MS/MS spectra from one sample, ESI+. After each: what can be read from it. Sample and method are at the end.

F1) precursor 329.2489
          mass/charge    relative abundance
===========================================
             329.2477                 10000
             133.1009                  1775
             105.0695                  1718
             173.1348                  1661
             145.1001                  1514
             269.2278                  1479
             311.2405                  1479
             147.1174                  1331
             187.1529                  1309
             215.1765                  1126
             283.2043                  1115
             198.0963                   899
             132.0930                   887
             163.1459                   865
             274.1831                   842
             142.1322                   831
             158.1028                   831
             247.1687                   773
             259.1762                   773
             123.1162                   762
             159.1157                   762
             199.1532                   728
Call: Composition C22H33O2+; not identified further. Retention 11.7 min.
Assigned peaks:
  329.2477 = precursor
  283.2043 = C20H27O+ loss of C2H6O
  269.2278 = C20H29+ loss of C2H4O2
  247.1687 = C16H23O2+ loss of C6H10
  215.1765 = C16H23+ loss of C6H10O2
  163.1459 = C12H19+ loss of C10H14O2
  159.1157 = C12H15+ loss of C10H18O2
  147.1174 = C11H15+ loss of C11H18O2
  145.1001 = C11H13+ loss of C11H20O2
  133.1009 = C10H13+ loss of C12H20O2
  123.1162 = C9H15+
  105.0695 = C8H9+

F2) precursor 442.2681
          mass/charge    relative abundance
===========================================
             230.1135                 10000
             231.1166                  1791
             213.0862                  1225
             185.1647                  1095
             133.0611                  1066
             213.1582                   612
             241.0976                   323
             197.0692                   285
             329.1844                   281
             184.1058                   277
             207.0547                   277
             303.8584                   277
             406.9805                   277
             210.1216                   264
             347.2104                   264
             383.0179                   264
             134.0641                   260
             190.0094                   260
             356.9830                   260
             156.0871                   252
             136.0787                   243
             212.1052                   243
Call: Likely formula C20H35N5O6 ([M+H]+, ion C20H36N5O6+). Retention 1.1 min.
Ranked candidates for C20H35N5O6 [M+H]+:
  CCC(C)C(N)C(=O)NC(C(=O)N1CCCC1C(=O)NC(CC(N)=O)C(=O)O)C(C)C (in silico): 0.10
  CC(C)CC(N)C(=O)NC(C(=O)N1CCCC1C(=O)NC(CC(N)=O)C(=O)O)C(C)C (in silico): 0.07
  something else: 0.83
Assigned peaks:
  230.1135 = C9H16N3O4+
  213.1582 = C11H21N2O2+
  213.0862 = C9H13N2O4+
  185.1647 = C10H21N2O+
  133.0611 = C4H9N2O3+

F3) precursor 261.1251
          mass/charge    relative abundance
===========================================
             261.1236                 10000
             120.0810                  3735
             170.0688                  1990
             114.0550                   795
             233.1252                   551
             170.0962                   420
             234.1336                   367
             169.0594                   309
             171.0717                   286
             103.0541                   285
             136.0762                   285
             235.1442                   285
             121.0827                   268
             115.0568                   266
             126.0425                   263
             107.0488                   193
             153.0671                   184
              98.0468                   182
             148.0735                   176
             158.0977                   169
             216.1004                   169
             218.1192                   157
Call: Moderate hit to cyclo(Phe-4-Hyp), O=C1NC(Cc2ccccc2)C(=O)N2CC(O)CC12; C14H16N2O3 as [M+H]+. The formula is firmer than the structure. Belongs to Organic acids and derivatives / Carboxylic acids and derivatives. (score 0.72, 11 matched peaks). Retention 3.0 min.
Assigned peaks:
  261.1236 = precursor
  233.1252 = C13H17N2O2+ loss of CO
  120.0810 = C8H10N+ loss of C6H7NO3
  114.0550 = C5H8NO2+ loss of C9H9NO
  103.0541 = C8H7+ loss of C6H10N2O3

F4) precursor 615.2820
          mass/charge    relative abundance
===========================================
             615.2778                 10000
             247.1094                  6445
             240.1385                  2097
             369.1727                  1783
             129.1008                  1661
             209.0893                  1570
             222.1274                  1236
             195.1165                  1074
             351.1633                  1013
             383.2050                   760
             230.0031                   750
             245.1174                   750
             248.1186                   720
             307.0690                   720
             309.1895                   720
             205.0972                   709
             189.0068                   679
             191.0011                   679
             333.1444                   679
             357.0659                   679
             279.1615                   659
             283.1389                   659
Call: Not annotated. Retention 2.2 min.

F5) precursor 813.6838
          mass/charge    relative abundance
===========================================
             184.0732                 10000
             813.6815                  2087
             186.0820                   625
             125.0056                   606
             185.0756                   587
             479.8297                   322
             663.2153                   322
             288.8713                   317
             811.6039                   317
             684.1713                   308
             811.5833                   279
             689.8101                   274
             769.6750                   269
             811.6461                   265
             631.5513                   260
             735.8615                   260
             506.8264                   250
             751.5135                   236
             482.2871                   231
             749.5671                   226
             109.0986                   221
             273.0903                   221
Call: Fragments are those of a sphingomyelin. Mass fits SM 42:2;O2, C47H93N2O6P, as [M+H]+. Retention 11.3 min.

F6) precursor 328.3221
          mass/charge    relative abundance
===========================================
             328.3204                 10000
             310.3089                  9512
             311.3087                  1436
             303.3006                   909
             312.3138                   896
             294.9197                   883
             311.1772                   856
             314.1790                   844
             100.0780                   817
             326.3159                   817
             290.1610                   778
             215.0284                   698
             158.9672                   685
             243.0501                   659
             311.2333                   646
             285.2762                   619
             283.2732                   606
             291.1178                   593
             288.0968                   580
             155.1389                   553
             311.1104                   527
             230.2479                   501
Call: Composition C20H42NO2+; not identified further. Retention 9.3 min.
Assigned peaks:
  310.3089 = C20H40NO+ loss of H2O
  285.2762 = C18H37O2+ loss of C2H5N
  230.2479 = C14H32NO+ loss of C6H10O

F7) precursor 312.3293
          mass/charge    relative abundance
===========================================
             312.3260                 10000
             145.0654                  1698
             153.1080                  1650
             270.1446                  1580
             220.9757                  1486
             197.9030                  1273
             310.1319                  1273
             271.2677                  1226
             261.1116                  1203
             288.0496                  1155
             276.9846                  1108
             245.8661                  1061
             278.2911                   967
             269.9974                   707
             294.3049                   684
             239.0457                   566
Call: No annotation. Retention 9.6 min.

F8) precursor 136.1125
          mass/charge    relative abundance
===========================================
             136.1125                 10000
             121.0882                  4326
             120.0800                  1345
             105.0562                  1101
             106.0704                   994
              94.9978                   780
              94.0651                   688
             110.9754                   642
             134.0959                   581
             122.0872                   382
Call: Composition C9H14N+; not identified further. Retention 10.6 min.
Assigned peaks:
  136.1125 = precursor
  120.0800 = C8H10N+ loss of CH4
  94.0651 = C6H8N+ loss of C3H6

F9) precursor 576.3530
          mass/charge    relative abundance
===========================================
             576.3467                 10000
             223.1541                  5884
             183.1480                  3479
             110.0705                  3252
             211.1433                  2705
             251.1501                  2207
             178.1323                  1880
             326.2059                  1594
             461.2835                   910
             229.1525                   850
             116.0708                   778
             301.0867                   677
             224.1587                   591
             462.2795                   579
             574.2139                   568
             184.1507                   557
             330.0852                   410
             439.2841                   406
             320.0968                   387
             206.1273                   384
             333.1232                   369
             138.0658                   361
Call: Likely formula C28H45N7O6 ([M+H]+, ion C28H46N7O6+). Class: Polypeptides. Retention 3.8 min.
Ranked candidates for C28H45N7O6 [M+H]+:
  CC(C)CC(NC(=O)C1CCCN1C(=O)C(CC(C)C)NC(=O)C(N)Cc1cnc[nH]1)C(=O)N1CCCC1C(=O)O: 0.30
  CCC(C)C(NC(=O)C1CCCN1C(=O)C(NC(=O)C(N)Cc1cnc[nH]1)C(C)CC)C(=O)N1CCCC1C(=O)O (in silico): 0.04
  CCC(C)C(NC(=O)C(N)Cc1cnc[nH]1)C(=O)N1CCCC1C(=O)NC(CC(C)C)C(=O)N1CCCC1C(=O)O (in silico): 0.03
  something else: 0.63
Assigned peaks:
  576.3467 = precursor
  320.0968 = C13H14N5O5+
  229.1525 = C11H21N2O3+
  211.1433 = C11H19N2O2+
  206.1273 = C11H16N3O+
  183.1480 = C10H19N2O+
  178.1323 = C10H16N3+
  138.0658 = C6H8N3O+
  116.0708 = C5H10NO2+
  110.0705 = C5H8N3+

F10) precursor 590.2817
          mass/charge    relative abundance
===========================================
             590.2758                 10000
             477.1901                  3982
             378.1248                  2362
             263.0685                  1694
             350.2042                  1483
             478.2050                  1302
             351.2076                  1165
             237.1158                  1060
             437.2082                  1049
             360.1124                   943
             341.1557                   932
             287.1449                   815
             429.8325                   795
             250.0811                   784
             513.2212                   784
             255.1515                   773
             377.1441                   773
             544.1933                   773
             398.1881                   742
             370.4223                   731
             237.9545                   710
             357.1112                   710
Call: Likely formula C26H41N5O9 ([M+Na]+, ion C26H41N5NaO9+). Class: Polypeptides. This ion alone may not settle the call. Retention 4.1 min.
Assigned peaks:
  590.2758 = precursor
  513.2212 = C25H34N2NaO8+ loss of CH7N3O
  357.1112 = C14H22NaO9+

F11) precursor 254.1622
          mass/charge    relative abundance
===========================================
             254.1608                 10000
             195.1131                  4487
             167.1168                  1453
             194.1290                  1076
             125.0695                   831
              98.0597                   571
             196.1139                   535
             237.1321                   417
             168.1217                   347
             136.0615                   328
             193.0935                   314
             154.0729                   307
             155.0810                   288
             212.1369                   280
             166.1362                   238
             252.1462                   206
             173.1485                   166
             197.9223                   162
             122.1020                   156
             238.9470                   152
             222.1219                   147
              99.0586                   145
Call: Composition C11H20N5O2+; not identified further. Class: Carboxylic acids and derivatives. Retention 0.6 min.
Assigned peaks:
  254.1608 = precursor
  237.1321 = C11H17N4O2+ loss of NH3
  212.1369 = C10H18N3O2+ loss of CH2N2
  195.1131 = C10H15N2O2+ loss of CH5N3
  194.1290 = C10H16N3O+ loss of CH4N2O
  167.1168 = C9H15N2O+ loss of C2H5N3O
  155.0810 = C7H11N2O2+ loss of C4H9N3
  154.0729 = C5H8N5O+ loss of C6H12O
  136.0615 = C5H6N5+ loss of C6H14O2
  98.0597 = C5H8NO+ loss of C6H12N4O

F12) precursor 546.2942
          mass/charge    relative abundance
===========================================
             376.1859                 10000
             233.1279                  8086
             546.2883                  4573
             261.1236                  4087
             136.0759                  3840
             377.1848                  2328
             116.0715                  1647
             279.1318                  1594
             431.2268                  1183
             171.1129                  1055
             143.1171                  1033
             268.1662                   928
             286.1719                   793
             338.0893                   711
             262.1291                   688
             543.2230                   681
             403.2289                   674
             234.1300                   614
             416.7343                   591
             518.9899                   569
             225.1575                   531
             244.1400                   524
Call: Likely formula C27H39N5O7 ([M+H]+, ion C27H40N5O7+). Class: Polypeptides. Retention 3.5 min.
Ranked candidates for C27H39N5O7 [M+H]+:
  CC(N)C(=O)NC(C(=O)N1CCCC1C(=O)NC(Cc1ccc(O)cc1)C(=O)N1CCCC1C(=O)O)C(C)C: 0.09
  CCC(C)C(NC(=O)CN)C(=O)N1CCCC1C(=O)NC(Cc1ccc(O)cc1)C(=O)N1CCCC1C(=O)O (in silico): 0.03
  something else: 0.88
Assigned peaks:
  546.2883 = precursor
  431.2268 = C22H31N4O5+ loss of C5H9NO2
  377.1848 = C18H25N4O5+ loss of C9H15NO2
  286.1719 = C8H24N5O6+
  261.1236 = C14H17N2O3+
  244.1400 = C9H18N5O3+
  233.1279 = C13H17N2O2+
  171.1129 = C8H15N2O2+
  143.1171 = C7H15N2O+
  136.0759 = C8H10NO+
  116.0715 = C5H10NO2+

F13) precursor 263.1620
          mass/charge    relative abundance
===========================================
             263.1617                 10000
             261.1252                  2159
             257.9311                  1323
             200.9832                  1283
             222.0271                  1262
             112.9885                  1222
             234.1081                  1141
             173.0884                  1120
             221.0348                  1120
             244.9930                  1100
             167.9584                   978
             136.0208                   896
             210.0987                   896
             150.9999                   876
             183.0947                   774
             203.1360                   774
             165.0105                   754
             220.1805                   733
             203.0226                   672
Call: Unassigned. Retention 6.1 min.

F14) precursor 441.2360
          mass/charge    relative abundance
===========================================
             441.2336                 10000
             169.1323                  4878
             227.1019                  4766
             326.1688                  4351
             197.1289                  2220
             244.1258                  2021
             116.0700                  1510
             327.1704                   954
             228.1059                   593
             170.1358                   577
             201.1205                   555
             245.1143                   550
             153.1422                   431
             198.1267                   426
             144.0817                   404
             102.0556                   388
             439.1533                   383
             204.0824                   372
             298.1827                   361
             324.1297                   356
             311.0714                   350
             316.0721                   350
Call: Likely formula C20H32N4O7 ([M+H]+, ion C20H33N4O7+). Retention 1.4 min.
Ranked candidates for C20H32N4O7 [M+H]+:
  CC(C)C(NC(=O)C1CCCN1)C(=O)NC(CCC(=O)O)C(=O)N1CCCC1C(=O)O (in silico): 0.15
  something else: 0.85
Assigned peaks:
  441.2336 = precursor
  326.1688 = C15H24N3O5+ loss of C5H9NO2
  244.1258 = C10H18N3O4+ loss of C10H15NO3
  227.1019 = C10H15N2O4+
  204.0824 = C15H10N+
  201.1205 = C9H17N2O3+
  198.1267 = C14H16N+
  197.1289 = C10H17N2O2+
  169.1323 = C9H17N2O+
  144.0817 = C10H10N+
  116.0700 = C5H10NO2+
  102.0556 = C4H8NO2+

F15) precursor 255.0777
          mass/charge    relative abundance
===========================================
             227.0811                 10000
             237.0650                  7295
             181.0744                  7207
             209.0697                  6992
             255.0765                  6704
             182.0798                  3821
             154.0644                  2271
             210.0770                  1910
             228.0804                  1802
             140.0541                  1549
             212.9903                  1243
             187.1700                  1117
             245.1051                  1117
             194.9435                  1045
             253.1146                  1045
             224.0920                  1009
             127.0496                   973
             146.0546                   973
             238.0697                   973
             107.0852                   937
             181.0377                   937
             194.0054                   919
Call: Likely formula C14H10N2O3 ([M+H]+, ion C14H11N2O3+). Retention 6.0 min.
Ranked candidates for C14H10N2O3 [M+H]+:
  9H-Pyrido(3,4-b)indole-3-carboxylic acid, 1-acetyl-, CC(=O)c1nc(C(=O)O)cc2c1[nH]c1ccccc12: 0.09
  O=C(O)c1cc2c([nH]c3ccccc32)c(C=CO)n1 (in silico): 0.08
  something else: 0.83
Assigned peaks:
  255.0765 = precursor
  237.0650 = C14H9N2O2+ loss of H2O
  227.0811 = C13H11N2O2+ loss of CO
  209.0697 = C13H9N2O+ loss of CH2O2
  181.0744 = C12H9N2+ loss of C2H2O3
  154.0644 = C11H8N+ loss of C3H3NO3

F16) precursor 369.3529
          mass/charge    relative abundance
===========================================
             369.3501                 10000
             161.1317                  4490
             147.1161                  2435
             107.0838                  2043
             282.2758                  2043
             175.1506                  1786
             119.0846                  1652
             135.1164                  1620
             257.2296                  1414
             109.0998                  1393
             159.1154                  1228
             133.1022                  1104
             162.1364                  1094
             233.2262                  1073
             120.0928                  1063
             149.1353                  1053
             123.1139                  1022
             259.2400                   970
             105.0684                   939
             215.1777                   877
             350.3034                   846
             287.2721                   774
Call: Composition C27H45+; not identified further. Class: Steroids and steroid derivatives. Retention 11.8 min.
Assigned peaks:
  369.3501 = precursor
  287.2721 = C21H35+ loss of C6H10
  259.2400 = C19H31+ loss of C8H14
  233.2262 = C17H29+ loss of C10H16
  215.1777 = C16H23+ loss of C11H22
  161.1317 = C12H17+
  159.1154 = C12H15+
  147.1161 = C11H15+
  135.1164 = C10H15+
  133.1022 = C10H13+
  119.0846 = C9H11+
  109.0998 = C8H13+
  107.0838 = C8H11+
  105.0684 = C8H9+

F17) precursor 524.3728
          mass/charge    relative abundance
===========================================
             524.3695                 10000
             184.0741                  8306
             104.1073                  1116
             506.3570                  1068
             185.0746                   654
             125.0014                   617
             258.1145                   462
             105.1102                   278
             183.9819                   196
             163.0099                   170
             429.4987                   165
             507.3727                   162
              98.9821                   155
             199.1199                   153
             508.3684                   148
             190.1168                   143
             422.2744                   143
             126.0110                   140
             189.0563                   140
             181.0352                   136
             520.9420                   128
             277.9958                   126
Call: [M+H]+ of LPC 18:0, C26H54NO7P (rule-based lipid annotation). Retention 10.2 min.
Assigned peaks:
  524.3695 = precursor
  506.3570 = C26H53NO6P+ loss of H2O
  104.1073 = C5H14NO+

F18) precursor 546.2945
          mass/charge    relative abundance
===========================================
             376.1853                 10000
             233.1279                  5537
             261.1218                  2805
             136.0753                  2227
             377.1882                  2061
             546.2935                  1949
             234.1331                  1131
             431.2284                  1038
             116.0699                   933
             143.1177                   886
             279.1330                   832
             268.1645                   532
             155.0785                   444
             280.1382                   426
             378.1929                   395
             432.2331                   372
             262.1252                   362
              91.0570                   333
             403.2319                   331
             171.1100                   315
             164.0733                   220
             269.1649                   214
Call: Likely formula C27H39N5O7 ([M+H]+, ion C27H40N5O7+). Class: Polypeptides. Retention 3.5 min.
Ranked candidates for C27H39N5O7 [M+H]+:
  CC(N)C(=O)NC(C(=O)N1CCCC1C(=O)NC(Cc1ccc(O)cc1)C(=O)N1CCCC1C(=O)O)C(C)C: 0.09
  CCC(C)C(NC(=O)CN)C(=O)N1CCCC1C(=O)NC(Cc1ccc(O)cc1)C(=O)N1CCCC1C(=O)O (in silico): 0.03
  something else: 0.88
Assigned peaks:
  546.2935 = precursor
  431.2284 = C22H31N4O5+ loss of C5H9NO2
  279.1330 = C14H19N2O4+
  268.1645 = C13H22N3O3+
  233.1279 = C13H17N2O2+
  143.1177 = C7H15N2O+
  136.0753 = C8H10NO+
  116.0699 = C5H10NO2+

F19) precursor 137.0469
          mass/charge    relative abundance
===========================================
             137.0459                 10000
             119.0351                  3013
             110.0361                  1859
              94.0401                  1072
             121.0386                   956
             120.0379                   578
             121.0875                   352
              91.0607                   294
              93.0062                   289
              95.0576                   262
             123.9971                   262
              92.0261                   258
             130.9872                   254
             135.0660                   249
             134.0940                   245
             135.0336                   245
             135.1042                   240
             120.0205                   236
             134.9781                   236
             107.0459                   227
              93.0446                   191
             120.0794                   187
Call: Likely formula C5H4N4O ([M+H]+, ion C5H5N4O+). Retention 0.4 min.
Ranked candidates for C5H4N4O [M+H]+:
  Hypoxanthine, Oc1ncnc2nc[nH]c12: 0.27
  Allopurinol, Oc1ncnc2n[nH]cc12: 0.10
  8H-purin-2-ol, Oc1ncc2c(n1)=NCN=2: 0.03
  something else: 0.60
Assigned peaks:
  137.0459 = precursor
  119.0351 = C5H3N4+ loss of H2O
  110.0361 = C4H4N3O+ loss of HCN
  94.0401 = C4H4N3+ loss of HNCO

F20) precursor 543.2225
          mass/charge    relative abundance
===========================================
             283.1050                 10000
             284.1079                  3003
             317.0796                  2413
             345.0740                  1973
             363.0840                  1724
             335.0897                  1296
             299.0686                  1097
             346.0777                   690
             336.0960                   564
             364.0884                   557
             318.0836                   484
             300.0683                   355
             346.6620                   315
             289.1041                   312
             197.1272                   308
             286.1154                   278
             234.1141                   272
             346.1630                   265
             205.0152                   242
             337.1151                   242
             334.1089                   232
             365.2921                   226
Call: Composition C28H32N4NaO6+; not identified further. Class: Carboxylic acids and derivatives. Retention 2.0 min.

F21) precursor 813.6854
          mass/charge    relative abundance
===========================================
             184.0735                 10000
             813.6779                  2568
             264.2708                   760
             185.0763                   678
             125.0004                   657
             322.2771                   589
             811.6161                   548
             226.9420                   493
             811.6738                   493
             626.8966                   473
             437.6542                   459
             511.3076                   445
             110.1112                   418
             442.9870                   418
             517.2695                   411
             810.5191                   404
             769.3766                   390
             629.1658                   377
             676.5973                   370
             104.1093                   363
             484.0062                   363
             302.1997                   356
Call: [M+H]+ of SM 42:2;O2, C47H93N2O6P (rule-based lipid annotation). Retention 10.8 min.
Assigned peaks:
  264.2708 = C18H34N+
  125.0004 = C2H6O4P+

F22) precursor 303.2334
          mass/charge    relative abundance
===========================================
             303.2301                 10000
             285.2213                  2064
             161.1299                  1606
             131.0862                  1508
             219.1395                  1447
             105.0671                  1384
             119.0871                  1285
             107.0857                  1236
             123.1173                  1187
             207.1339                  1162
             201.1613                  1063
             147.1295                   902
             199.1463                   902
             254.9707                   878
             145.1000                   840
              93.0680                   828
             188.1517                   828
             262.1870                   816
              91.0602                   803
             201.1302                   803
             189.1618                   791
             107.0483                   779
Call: Composition C20H31O2+; not identified further. Retention 11.1 min.
Assigned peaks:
  303.2301 = precursor
  285.2213 = C20H29O+ loss of H2O
  219.1395 = C14H19O2+ loss of C6H12
  201.1613 = C15H21+ loss of C5H10O2
  199.1463 = C15H19+ loss of C5H12O2
  189.1618 = C14H21+ loss of C6H10O2
  145.1000 = C11H13+ loss of C9H18O2
  131.0862 = C10H11+ loss of C10H20O2
  123.1173 = C9H15+ loss of C11H16O2
  119.0871 = C9H11+ loss of C11H20O2
  107.0857 = C8H11+ loss of C12H20O2
  107.0483 = C7H7O+ loss of C13H24O
  93.0680 = C7H9+

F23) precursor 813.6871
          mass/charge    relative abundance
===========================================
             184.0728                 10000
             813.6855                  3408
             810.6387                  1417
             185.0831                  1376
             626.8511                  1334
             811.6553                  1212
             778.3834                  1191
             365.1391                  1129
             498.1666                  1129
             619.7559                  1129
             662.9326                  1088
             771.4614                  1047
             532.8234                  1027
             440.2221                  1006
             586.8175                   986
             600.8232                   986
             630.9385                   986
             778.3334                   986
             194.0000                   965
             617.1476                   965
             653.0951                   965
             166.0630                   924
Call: sphingomyelin; SM 42:2;O2; C47H93N2O6P; [M+H]+. Retention 9.7 min.
Assigned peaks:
  813.6855 = precursor
  194.0000 = C8H5NO3P+
  184.0728 = C5H15NO4P+

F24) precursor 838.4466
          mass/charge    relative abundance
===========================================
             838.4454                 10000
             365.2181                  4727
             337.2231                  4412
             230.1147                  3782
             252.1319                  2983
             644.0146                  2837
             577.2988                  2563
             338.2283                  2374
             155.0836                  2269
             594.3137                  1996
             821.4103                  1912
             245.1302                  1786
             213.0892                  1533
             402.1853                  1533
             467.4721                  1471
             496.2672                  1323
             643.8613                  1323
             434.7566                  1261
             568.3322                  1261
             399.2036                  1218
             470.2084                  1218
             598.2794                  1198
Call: No annotation. Retention 4.2 min.

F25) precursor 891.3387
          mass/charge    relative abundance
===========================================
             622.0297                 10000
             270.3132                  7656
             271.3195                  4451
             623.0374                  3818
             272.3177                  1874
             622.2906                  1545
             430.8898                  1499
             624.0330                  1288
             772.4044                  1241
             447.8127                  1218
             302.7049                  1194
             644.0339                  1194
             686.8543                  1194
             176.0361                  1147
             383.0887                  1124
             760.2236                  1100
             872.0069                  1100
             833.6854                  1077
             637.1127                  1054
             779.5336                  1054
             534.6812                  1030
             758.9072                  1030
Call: Unassigned. Retention 10.3 min.

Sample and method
Source given for the study: mixed oral bacterial isolates
Instrument: maXis
Material: biofilm extract
Project: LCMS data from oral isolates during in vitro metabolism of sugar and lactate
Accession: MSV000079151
